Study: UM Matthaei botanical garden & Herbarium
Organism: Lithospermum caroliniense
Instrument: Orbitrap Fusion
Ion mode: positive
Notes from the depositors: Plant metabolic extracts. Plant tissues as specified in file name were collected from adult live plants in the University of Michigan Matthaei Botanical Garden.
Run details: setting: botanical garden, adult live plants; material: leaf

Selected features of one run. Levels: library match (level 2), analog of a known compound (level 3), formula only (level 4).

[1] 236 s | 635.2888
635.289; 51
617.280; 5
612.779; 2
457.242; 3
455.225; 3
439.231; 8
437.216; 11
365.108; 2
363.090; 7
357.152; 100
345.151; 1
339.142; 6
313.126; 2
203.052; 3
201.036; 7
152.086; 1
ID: Best formula C32H36F2N8O4 as [M+H]+; not identified further.
Assigned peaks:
- 635.289 = C32H37F2N8O4+ (precursor)
- 617.280 = C32H35F2N8O3+ (H2O lost)
- 439.231 = C25H29F2N4O+
- 363.090 = C16H13F2N4O4+
- 339.142 = C19H17F2N4+

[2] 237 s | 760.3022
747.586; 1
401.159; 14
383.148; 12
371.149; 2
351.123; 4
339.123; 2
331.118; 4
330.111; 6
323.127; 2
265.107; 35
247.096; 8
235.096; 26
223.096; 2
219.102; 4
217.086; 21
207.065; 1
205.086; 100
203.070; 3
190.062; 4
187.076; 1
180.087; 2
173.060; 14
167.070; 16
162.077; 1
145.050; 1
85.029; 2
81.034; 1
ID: [M+NH4]+, C34H46O18, O(C)c1cc(C2OCC3C(c4cc(OC)c(OC5OC(CO)C(O)C(O)C5O)c(OC)c4)OCC23)cc(OC)c1OC1OC(CO)C(O)C(O)C1O, Eleutheroside E [level 2] A positional isomer or stereoisomer could give the same spectrum.
Assigned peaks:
- 401.159 = C22H25O7+
- 383.148 = C22H23O6+
- 371.149 = C21H23O6+
- 351.123 = C21H19O5+
- 331.118 = C18H19O6+
- 323.127 = C20H19O4+
- 265.107 = C14H17O5+
- 247.096 = C14H15O4+
- 235.096 = C13H15O4+
- 219.102 = C13H15O3+
- 217.086 = C13H13O3+
- 205.086 = C12H13O3+
- 203.070 = C12H11O3+
- 173.060 = C11H9O2+
- 167.070 = C9H11O3+

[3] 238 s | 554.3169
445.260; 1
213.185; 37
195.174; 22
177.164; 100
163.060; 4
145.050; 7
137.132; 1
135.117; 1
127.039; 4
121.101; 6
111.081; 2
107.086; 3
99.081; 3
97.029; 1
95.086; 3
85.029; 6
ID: Ion C25H48NO12+, likely [M+NH4]+ of C25H44O12; structure open. (p = 0.99).
Assigned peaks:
- 213.185 = C13H25O2+
- 195.174 = C13H23O+
- 177.164 = C13H21+
- 145.050 = C6H9O4+
- 121.101 = C9H13+
- 85.029 = C4H5O2+

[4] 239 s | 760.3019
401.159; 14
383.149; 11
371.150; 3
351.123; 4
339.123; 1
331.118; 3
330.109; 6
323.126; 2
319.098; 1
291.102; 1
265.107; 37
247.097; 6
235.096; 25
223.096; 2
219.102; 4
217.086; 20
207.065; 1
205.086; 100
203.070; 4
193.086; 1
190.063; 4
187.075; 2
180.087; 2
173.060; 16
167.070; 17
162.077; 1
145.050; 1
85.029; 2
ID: [M+NH4]+ of Eleutheroside E (C34H46O18); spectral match. COc1cc(C2OCC3C(c4cc(OC)c(OC5OC(CO)C(O)C(O)C5O)c(OC)c4)OCC23)cc(OC)c1OC1OC(CO)C(O)C(O)C1O Regioisomers cannot be ruled out by MS2.
Assigned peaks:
- 401.159 = C22H25O7+
- 383.149 = C22H23O6+
- 371.150 = C21H23O6+
- 351.123 = C21H19O5+
- 331.118 = C18H19O6+
- 265.107 = C14H17O5+
- 247.097 = C14H15O4+
- 235.096 = C13H15O4+
- 219.102 = C13H15O3+
- 217.086 = C13H13O3+
- 205.086 = C12H13O3+
- 203.070 = C12H11O3+
- 173.060 = C11H9O2+
- 167.070 = C9H11O3+

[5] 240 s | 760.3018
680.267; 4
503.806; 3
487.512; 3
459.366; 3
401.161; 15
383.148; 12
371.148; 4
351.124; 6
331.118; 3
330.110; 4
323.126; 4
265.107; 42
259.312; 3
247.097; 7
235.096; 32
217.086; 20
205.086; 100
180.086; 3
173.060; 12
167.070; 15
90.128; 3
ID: Neutral formula C34H46O18 ([M+NH4]+); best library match Eleutheroside E, SMILES COc1cc(C2OCC3C(c4cc(OC)c(OC5OC(CO)C(O)C(O)C5O)c(OC)c4)OCC23)cc(OC)c1OC1OC(CO)C(O)C(O)C1O. A positional isomer or stereoisomer could give the same spectrum.
Assigned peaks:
- 401.161 = C25H23NO4+•
- 383.148 = C22H23O6+
- 371.148 = C21H23O6+
- 351.124 = C21H19O5+
- 331.118 = C18H19O6+
- 265.107 = C14H17O5+
- 247.097 = C14H15O4+
- 235.096 = C13H15O4+
- 217.086 = C13H13O3+
- 205.086 = C12H13O3+
- 173.060 = C11H9O2+
- 167.070 = C9H11O3+

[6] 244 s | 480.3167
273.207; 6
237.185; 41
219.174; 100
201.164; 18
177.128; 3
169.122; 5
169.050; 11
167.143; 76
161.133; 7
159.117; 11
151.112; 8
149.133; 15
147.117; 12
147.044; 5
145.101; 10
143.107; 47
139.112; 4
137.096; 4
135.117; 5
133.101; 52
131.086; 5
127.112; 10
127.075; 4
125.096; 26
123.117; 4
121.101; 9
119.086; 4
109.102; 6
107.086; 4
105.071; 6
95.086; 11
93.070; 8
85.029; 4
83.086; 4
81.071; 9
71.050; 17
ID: Ion C23H46NO9+, likely [M+NH4]+ of C23H42O9; structure open. (p = 0.93).
Assigned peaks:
- 237.185 = C15H25O2+
- 219.174 = C15H23O+
- 201.164 = C15H21+
- 169.122 = C10H17O2+
- 169.050 = C8H9O4+
- 167.143 = C11H19O+
- 161.133 = C12H17+
- 159.117 = C12H15+
- 151.112 = C10H15O+
- 149.133 = C11H17+
- 147.117 = C11H15+
- 147.044 = C9H7O2+
- 145.101 = C11H13+
- 143.107 = C8H15O2+
- 137.096 = C9H13O+
- 135.117 = C10H15+
- 133.101 = C10H13+
- 131.086 = C10H11+
- 127.112 = C8H15O+
- 125.096 = C8H13O+
- 121.101 = C9H13+
- 119.086 = C9H11+
- 109.102 = C8H13+
- 107.086 = C8H11+
- 105.071 = C8H9+
- 95.086 = C7H11+
- 93.070 = C7H9+
- 85.029 = C4H5O2+
- 81.071 = C6H9+
- 71.050 = C4H7O+

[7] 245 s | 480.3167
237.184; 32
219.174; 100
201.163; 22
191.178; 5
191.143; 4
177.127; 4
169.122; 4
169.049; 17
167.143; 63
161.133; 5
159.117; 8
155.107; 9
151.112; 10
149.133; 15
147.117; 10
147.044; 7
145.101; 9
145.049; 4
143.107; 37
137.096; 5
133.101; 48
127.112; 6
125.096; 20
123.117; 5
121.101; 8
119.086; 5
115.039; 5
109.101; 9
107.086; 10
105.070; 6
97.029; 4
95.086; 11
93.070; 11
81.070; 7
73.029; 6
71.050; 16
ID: Ion C23H46NO9+, likely [M+NH4]+ of C23H42O9; structure open. (p = 0.92).
Assigned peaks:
- 237.184 = C15H25O2+
- 219.174 = C15H23O+
- 201.163 = C15H21+
- 191.178 = C14H23+
- 177.127 = C12H17O+
- 169.122 = C10H17O2+
- 169.049 = C8H9O4+
- 167.143 = C11H19O+
- 161.133 = C12H17+
- 159.117 = C12H15+
- 155.107 = C9H15O2+
- 151.112 = C10H15O+
- 149.133 = C11H17+
- 147.117 = C11H15+
- 147.044 = C9H7O2+
- 145.101 = C11H13+
- 145.049 = C6H9O4+
- 143.107 = C8H15O2+
- 137.096 = C9H13O+
- 133.101 = C10H13+
- 127.112 = C8H15O+
- 125.096 = C8H13O+
- 123.117 = C9H15+
- 121.101 = C9H13+
- 119.086 = C9H11+
- 115.039 = C5H7O3+
- 109.101 = C8H13+
- 107.086 = C8H11+
- 105.070 = C8H9+
- 97.029 = C5H5O2+
- 95.086 = C7H11+
- 93.070 = C7H9+
- 81.070 = C6H9+
- 73.029 = C3H5O2+
- 71.050 = C4H7O+

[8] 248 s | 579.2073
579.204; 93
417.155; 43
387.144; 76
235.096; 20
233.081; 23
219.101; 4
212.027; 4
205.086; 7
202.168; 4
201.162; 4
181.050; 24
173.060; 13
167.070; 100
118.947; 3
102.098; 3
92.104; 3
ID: Composition C28H35O13+; not identified further. (p = 1.00).
Assigned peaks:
- 579.204 = C28H35O13+ (precursor)
- 417.155 = C22H25O8+
- 387.144 = C21H23O7+
- 235.096 = C13H15O4+
- 233.081 = C13H13O4+
- 205.086 = C12H13O3+
- 181.050 = C9H9O4+
- 173.060 = C11H9O2+
- 167.070 = C9H11O3+
Chance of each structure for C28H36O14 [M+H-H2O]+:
- COc1cc(C2OCC3(OC4OC(CO)C(O)C(O)C4O)C(c4cc(OC)c(O)c(OC)c4)OCC23)cc(OC)c1O: 0.15
- other: 0.85

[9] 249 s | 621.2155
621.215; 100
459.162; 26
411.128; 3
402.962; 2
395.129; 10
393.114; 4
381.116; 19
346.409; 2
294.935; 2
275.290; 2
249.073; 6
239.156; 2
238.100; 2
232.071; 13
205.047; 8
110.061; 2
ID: Composition C28H38NaO14+; not identified further. (p = 0.99).
Assigned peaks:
- 621.215 = C28H38NaO14+ (precursor)
- 459.162 = C22H28NaO9+
- 411.128 = C19H23O10+
- 381.116 = C16H22NaO9+
- 249.073 = C11H14NaO5+
- 232.071 = C11H13NaO4+•
- 205.047 = C9H10NaO4+

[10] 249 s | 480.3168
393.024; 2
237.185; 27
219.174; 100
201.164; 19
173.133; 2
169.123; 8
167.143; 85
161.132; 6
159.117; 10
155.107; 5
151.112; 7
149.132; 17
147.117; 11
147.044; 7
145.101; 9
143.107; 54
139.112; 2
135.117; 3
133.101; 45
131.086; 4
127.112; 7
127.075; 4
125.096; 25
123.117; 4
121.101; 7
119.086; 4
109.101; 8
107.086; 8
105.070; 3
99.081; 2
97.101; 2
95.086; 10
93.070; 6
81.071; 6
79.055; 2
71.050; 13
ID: Ion C23H46NO9+, likely [M+NH4]+ of C23H42O9; structure open. (p = 0.94).
Assigned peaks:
- 237.185 = C15H25O2+
- 219.174 = C15H23O+
- 201.164 = C15H21+
- 169.123 = C10H17O2+
- 167.143 = C11H19O+
- 161.132 = C12H17+
- 159.117 = C12H15+
- 155.107 = C9H15O2+
- 151.112 = C10H15O+
- 149.132 = C11H17+
- 147.117 = C11H15+
- 147.044 = C9H7O2+
- 145.101 = C11H13+
- 143.107 = C8H15O2+
- 133.101 = C10H13+
- 127.112 = C8H15O+
- 125.096 = C8H13O+
- 121.101 = C9H13+
- 109.101 = C8H13+
- 107.086 = C8H11+
- 95.086 = C7H11+
- 93.070 = C7H9+
- 81.071 = C6H9+
- 71.050 = C4H7O+

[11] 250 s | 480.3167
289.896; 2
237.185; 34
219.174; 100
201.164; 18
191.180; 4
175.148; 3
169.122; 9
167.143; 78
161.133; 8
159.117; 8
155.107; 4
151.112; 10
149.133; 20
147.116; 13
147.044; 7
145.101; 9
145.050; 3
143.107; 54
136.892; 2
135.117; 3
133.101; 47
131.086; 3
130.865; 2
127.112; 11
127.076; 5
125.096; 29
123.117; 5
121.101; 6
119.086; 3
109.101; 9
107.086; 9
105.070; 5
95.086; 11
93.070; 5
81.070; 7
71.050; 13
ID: Ion C23H46NO9+, likely [M+NH4]+ of C23H42O9; structure open. (p = 0.94).
Assigned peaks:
- 237.185 = C15H25O2+
- 219.174 = C15H23O+
- 201.164 = C15H21+
- 169.122 = C10H17O2+
- 167.143 = C11H19O+
- 161.133 = C12H17+
- 159.117 = C12H15+
- 151.112 = C10H15O+
- 149.133 = C11H17+
- 147.116 = C11H15+
- 147.044 = C9H7O2+
- 145.101 = C11H13+
- 143.107 = C8H15O2+
- 133.101 = C10H13+
- 127.112 = C8H15O+
- 127.076 = C7H11O2+
- 125.096 = C8H13O+
- 123.117 = C9H15+
- 121.101 = C9H13+
- 109.101 = C8H13+
- 107.086 = C8H11+
- 105.070 = C8H9+
- 95.086 = C7H11+
- 93.070 = C7H9+
- 81.070 = C6H9+
- 71.050 = C4H7O+

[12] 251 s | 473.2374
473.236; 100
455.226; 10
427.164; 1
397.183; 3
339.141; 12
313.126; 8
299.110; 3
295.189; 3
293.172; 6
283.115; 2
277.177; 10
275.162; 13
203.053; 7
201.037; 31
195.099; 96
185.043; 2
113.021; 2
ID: Ion C21H38NaO10+, likely [M+Na]+ of C21H38O10; structure open. (p = 0.99).
Assigned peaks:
- 473.236 = C21H38NaO10+ (precursor)
- 455.226 = C21H36NaO9+ (H2O lost)
- 339.141 = C15H24NaO7+
- 313.126 = C13H22NaO7+
- 293.172 = C15H26NaO4+
- 277.177 = C15H26NaO3+
- 275.162 = C15H24NaO3+
- 203.053 = C6H12NaO6+
- 201.037 = C6H10NaO6+
- 195.099 = C9H16NaO3+

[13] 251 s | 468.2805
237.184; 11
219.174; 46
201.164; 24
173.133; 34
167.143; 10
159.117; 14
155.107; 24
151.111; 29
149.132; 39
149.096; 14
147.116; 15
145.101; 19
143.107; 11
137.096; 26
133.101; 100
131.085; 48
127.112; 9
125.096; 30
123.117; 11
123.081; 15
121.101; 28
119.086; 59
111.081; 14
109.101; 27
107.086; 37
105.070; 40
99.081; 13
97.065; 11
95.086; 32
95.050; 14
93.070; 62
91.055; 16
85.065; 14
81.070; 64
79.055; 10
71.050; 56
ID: Ion C21H42NO10+, likely [M+NH4]+ of C21H38O10; structure open. (p = 0.96).
Assigned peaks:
- 237.184 = C15H25O2+
- 219.174 = C15H23O+
- 201.164 = C15H21+
- 173.133 = C13H17+
- 167.143 = C11H19O+
- 159.117 = C12H15+
- 155.107 = C9H15O2+
- 151.111 = C10H15O+
- 149.132 = C11H17+
- 149.096 = C10H13O+
- 147.116 = C11H15+
- 145.101 = C11H13+
- 143.107 = C8H15O2+
- 137.096 = C9H13O+
- 133.101 = C10H13+
- 131.085 = C10H11+
- 127.112 = C8H15O+
- 125.096 = C8H13O+
- 123.117 = C9H15+
- 123.081 = C8H11O+
- 121.101 = C9H13+
- 119.086 = C9H11+
- 111.081 = C7H11O+
- 109.101 = C8H13+
- 107.086 = C8H11+
- 105.070 = C8H9+
- 99.081 = C6H11O+
- 97.065 = C6H9O+
- 95.086 = C7H11+
- 95.050 = C6H7O+
- 93.070 = C7H9+
- 91.055 = C7H7+
- 85.065 = C5H9O+
- 81.070 = C6H9+
- 79.055 = C6H7+
- 71.050 = C4H7O+

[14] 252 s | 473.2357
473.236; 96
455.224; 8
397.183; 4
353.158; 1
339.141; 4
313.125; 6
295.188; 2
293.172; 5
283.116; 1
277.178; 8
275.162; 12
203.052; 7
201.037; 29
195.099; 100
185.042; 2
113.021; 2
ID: Ion C21H38NaO10+, likely [M+Na]+ of C21H38O10; structure open. (p = 0.99).
Assigned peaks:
- 473.236 = C21H38NaO10+ (precursor)
- 455.224 = C21H36NaO9+ (H2O lost)
- 339.141 = C15H24NaO7+
- 313.125 = C13H22NaO7+
- 293.172 = C15H26NaO4+
- 277.178 = C15H26NaO3+
- 275.162 = C15H24NaO3+
- 203.052 = C6H12NaO6+
- 201.037 = C6H10NaO6+
- 195.099 = C9H16NaO3+

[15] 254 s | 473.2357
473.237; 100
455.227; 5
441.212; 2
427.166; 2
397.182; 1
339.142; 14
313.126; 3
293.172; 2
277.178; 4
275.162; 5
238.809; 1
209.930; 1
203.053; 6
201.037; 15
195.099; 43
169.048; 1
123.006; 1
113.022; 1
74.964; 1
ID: Ion C21H38NaO10+, likely [M+Na]+ of C21H38O10; structure open. (p = 0.98).
Assigned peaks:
- 473.237 = C21H38NaO10+ (precursor)
- 339.142 = C15H24NaO7+
- 313.126 = C13H22NaO7+
- 293.172 = C15H26NaO4+
- 277.178 = C15H26NaO3+
- 275.162 = C15H24NaO3+
- 203.053 = C6H12NaO6+
- 201.037 = C6H10NaO6+
- 195.099 = C9H16NaO3+

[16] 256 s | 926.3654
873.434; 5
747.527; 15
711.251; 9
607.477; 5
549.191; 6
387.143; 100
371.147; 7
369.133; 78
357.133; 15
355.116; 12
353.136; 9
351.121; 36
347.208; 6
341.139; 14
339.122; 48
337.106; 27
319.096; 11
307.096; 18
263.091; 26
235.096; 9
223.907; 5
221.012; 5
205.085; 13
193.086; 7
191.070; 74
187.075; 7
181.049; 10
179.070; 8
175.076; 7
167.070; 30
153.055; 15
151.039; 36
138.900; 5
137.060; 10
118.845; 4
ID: Ion C43H60NO21+, likely [M+NH4]+ of C43H56O21; structure open. (p = 0.94).
Assigned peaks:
- 711.251 = C33H43O17+
- 387.143 = C21H23O7+
- 369.133 = C21H21O6+
- 357.133 = C20H21O6+
- 341.139 = C20H21O5+
- 339.122 = C20H19O5+
- 319.096 = C20H15O4+
- 307.096 = C19H15O4+
- 263.091 = C14H15O5+
- 235.096 = C13H15O4+
- 205.085 = C12H13O3+
- 193.086 = C11H13O3+
- 191.070 = C11H11O3+
- 187.075 = C12H11O2+
- 181.049 = C9H9O4+
- 179.070 = C10H11O3+
- 175.076 = C11H11O2+
- 167.070 = C9H11O3+
- 153.055 = C8H9O3+
- 151.039 = C8H7O3+
- 137.060 = C8H9O2+
Chance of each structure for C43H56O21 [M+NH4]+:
- COc1cc(C(O)C(CO)Oc2c(OC)cc(C3OCC4C(c5ccc(OC6OC(CO)C(O)C(O)C6O)c(OC)c5)OCC34)cc2OC)ccc1OC1OC(CO)C(O)C(O)C1O: 0.11
- other: 0.89

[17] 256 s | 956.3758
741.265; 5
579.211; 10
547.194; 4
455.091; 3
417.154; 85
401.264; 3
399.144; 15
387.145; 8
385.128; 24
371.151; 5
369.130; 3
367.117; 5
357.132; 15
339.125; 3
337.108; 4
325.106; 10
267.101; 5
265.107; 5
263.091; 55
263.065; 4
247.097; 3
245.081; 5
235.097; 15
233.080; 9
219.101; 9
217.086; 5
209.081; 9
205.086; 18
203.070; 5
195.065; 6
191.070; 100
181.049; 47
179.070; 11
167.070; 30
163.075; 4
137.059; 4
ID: Ion C44H62NO22+, likely [M+NH4]+ of C44H58O22; structure open. Class: Lignan glycosides. (p = 0.99).
Assigned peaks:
- 417.154 = C22H25O8+
- 399.144 = C22H23O7+
- 387.145 = C21H23O7+
- 385.128 = C21H21O7+
- 367.117 = C21H19O6+
- 267.101 = C17H15O3+
- 265.107 = C14H17O5+
- 263.091 = C14H15O5+
- 245.081 = C14H13O4+
- 235.097 = C13H15O4+
- 233.080 = C13H13O4+
- 219.101 = C13H15O3+
- 217.086 = C13H13O3+
- 209.081 = C11H13O4+
- 205.086 = C12H13O3+
- 203.070 = C12H11O3+
- 195.065 = C10H11O4+
- 191.070 = C11H11O3+
- 181.049 = C9H9O4+
- 179.070 = C10H11O3+
- 167.070 = C9H11O3+
- 163.075 = C10H11O2+
- 137.059 = C8H9O2+

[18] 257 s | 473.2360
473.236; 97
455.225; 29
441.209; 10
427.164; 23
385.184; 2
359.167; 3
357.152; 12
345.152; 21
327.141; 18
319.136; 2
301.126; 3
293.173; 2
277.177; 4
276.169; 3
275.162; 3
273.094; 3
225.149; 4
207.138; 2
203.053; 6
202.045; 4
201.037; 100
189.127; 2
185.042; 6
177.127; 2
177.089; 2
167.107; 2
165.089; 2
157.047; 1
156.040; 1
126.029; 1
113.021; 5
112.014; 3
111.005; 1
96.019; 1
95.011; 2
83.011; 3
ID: Ion C21H38NaO10+, likely [M+Na]+ of C21H38O10; structure open. (p = 0.97).
Assigned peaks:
- 473.236 = C21H38NaO10+ (precursor)
- 455.225 = C21H36NaO9+ (H2O lost)
- 441.209 = C20H34NaO9+ (CH4O lost)
- 357.152 = C15H26NaO8+
- 345.152 = C14H26NaO8+
- 327.141 = C14H24NaO7+
- 277.177 = C15H26NaO3+
- 203.053 = C6H12NaO6+
- 201.037 = C6H10NaO6+
- 185.042 = C6H10NaO5+
- 113.021 = C3H6NaO3+
